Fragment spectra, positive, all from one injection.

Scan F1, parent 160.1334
(55.0548 8.7) "C4H7+"
(59.0496 1.6)
(60.0812 26.3) "C3H10N+"
(83.0493 5.5) "C5H7O+ (loss of C3H11NO)"
(101.0598 42.6) "C5H9O2+ (loss of C3H9N)"
(103.0240 1.3)
(119.0190 3.4)
(128.0194 1.9)
(133.0346 8.1)
(142.0863 2.7)
(143.0190 2.1)
(151.0451 2.1)
(160.1333 100.0) "C8H18NO2+ (precursor)"
ID: Ion formula C8H18NO2+; adduct and structure open. (p = 1.00). It comes off at 21 s.

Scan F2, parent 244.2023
(86.0602 3.3) "C4H8NO+"
(100.0758 75.4) "C5H10NO+"
(114.0915 65.2) "C6H12NO+"
(128.1070 8.1) "C7H14NO+"
(198.1250 2.3)
(227.1758 5.8) "C12H23N2O2+ (loss of NH3)"
(244.2023 100.0) "C12H26N3O2+ (precursor)"
ID: Ion formula C12H26N3O2+; adduct and structure open. Class: Carboxylic acids and derivatives. (p = 1.00). It comes off at 24 s.

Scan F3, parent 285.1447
(70.0654 1.1)
(85.0285 1.4)
(152.0570 1.1)
(159.0503 0.9)
(173.0125 1.3)
(175.0455 2.2)
(179.0809 0.9) "C9H11N2O2+"
(187.0443 0.9)
(191.0231 1.0)
(195.1131 2.0) "C10H15N2O2+ (loss of C3H6O3)"
(197.0920 28.6) "C9H13N2O3+ (loss of C4H8O2)"
(201.0616 1.0)
(226.1316 13.2) "C11H18N2O3+•"
(239.1031 2.0) "C11H15N2O4+ (loss of C2H6O)"
(241.0816 15.6) "C10H13N2O5+ (loss of C3H8)"
(249.1238 1.0)
(267.0738 1.0)
(267.1074 1.1)
(267.1350 1.3) "C13H19N2O4+ (loss of H2O)"
(270.1212 13.2) "C12H18N2O5+•"
(285.1450 100.0) "C13H21N2O5+ (precursor)"
ID: Tentative: Palythene (C13H20N2O5, [M+H]+), CC=CNC1=C(OC)C(=NCC(=O)O)CC(O)(CO)C1, or a close isomer. The isomer CCC=NC1=C(OC)C(=NCC(=O)O)CC(O)(CO)C1 fits about as well. Belongs to Organic acids and derivatives > Carboxylic acids and derivatives. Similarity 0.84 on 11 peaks. It comes off at 24 s.

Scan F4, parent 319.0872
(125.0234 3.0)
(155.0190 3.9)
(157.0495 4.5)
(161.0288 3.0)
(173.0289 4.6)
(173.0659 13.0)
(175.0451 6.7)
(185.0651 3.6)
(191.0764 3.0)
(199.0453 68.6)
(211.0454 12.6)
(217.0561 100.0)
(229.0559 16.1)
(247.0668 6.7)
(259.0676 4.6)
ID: Unassigned. It comes off at 25 s.

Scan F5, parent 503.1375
(103.8524 5.5)
(113.0352 6.1)
(177.0162 25.2) "C7H6NaO4+"
(178.0240 10.1) "C7H7NaO4+•"
(179.0318 8.4) "C7H8NaO4+"
(185.0423 12.0) "C6H10NaO5+"
(340.0777 15.3) "C13H17NaO9+•"
(341.0842 85.5) "C13H18NaO9+"
(437.8638 7.7)
(443.4775 6.9)
(503.1362 100.0) "C19H28NaO14+ (precursor)"
ID: C19H28NaO14+; most likely C19H28O14 as [M+Na]+. No structure assigned. Class: Organooxygen compounds. (p = 0.97). It comes off at 26 s.
Structure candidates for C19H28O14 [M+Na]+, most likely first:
  COc1cc(O)cc(OC2OC(CO)C(O)C(O)C2O)c1OC1OC(CO)C(O)C(O)C1O (in silico) (11%)
  COc1c(OC2OC(CO)C(O)C(O)C2O)ccc(OC2OC(CO)C(O)C(O)C2O)c1O (in silico) (4%)
  COc1cc(OC2OC(CO)C(O)C(O)C2O)cc(O)c1OC1OC(CO)C(O)C(O)C1O (in silico) (4%)
  none of these (81%)

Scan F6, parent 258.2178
(100.0758 85.1) "C5H10NO+"
(114.0914 22.2) "C6H12NO+"
(128.1070 30.2) "C7H14NO+"
(142.1227 11.4) "C8H16NO+"
(241.1911 5.7) "C13H25N2O2+ (loss of NH3)"
(258.2178 100.0) "C13H28N3O2+ (precursor)"
ID: C13H28N3O2+; most likely C13H27N3O2 as [M+H]+. No structure assigned. (p = 0.86). It comes off at 28 s.
Structure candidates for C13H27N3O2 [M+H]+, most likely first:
  CCCC(=O)NCCCCNCCCNC(C)=O (in silico) (12%)
  CCCC(=O)NCCCNCCCCNC(C)=O (in silico) (7%)
  none of these (81%)

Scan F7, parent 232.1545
(60.0813 7.4) "C3H10N+"
(85.0286 100.0) "C4H5O2+"
(113.0597 24.7)
(173.0811 19.1) "C8H13O4+ (loss of C3H9N)"
(232.1542 46.8) "C11H22NO4+ (precursor)"
ID: C11H22NO4, seen as [M]+: CAR 4:0. The spectrum gives chain length, not branching or attachment site. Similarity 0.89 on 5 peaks. It comes off at 33 s.

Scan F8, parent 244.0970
(70.0657 1.6) "C4H8N+"
(84.0808 2.2)
(94.0656 3.0) "C6H8N+"
(98.0965 2.3)
(100.0755 3.1)
(107.0495 3.5) "C7H7O+"
(108.0446 7.3) "C6H6NO+"
(112.0753 2.0) "C6H10NO+"
(114.0911 3.6)
(121.0648 2.2) "C8H9O+"
(122.0600 3.3) "C7H8NO+"
(123.0443 10.1) "C7H7O2+"
(126.0550 4.5) "C6H8NO2+"
(138.0909 2.3)
(142.0874 1.6)
(144.1017 2.4)
(198.1148 1.7)
(200.1068 4.6) "C13H14NO+ (loss of CO2)"
(226.1090 1.9)
(244.0969 100.0) "C14H14NO3+ (precursor)"
ID: Best ion formula, uncertain: C14H14NO3+. (p = 0.75). It comes off at 37 s.
Structure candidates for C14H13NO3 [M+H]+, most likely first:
  N-[(3,4-dihydroxyphenyl)methyl]benzamide, O=C(NCc1ccc(O)c(O)c1)c1ccccc1 (8%)
  4-{(E)-[(2-methoxyphenyl)imino]methyl}benzene-1,3-diol, COc1ccccc1N=Cc1ccc(O)cc1O (7%)
  4-(4-methoxyanilino)benzoic acid, COc1ccc(Nc2ccc(C(=O)O)cc2)cc1 (4%)
  none of these (81%)

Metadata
Source: Homo sapiens
Mass spectrometer: Q Exactive
Sample metadata: time: day 9; clinical group: Staphylococcus aureus device infection; extract: ethanol-water (9:1); treatment: bacteriophage therapy with antibiotics; method: C18 reverse phase, positive ESI, Q Exactive; material: feces swab
Dataset: Bacteriophage
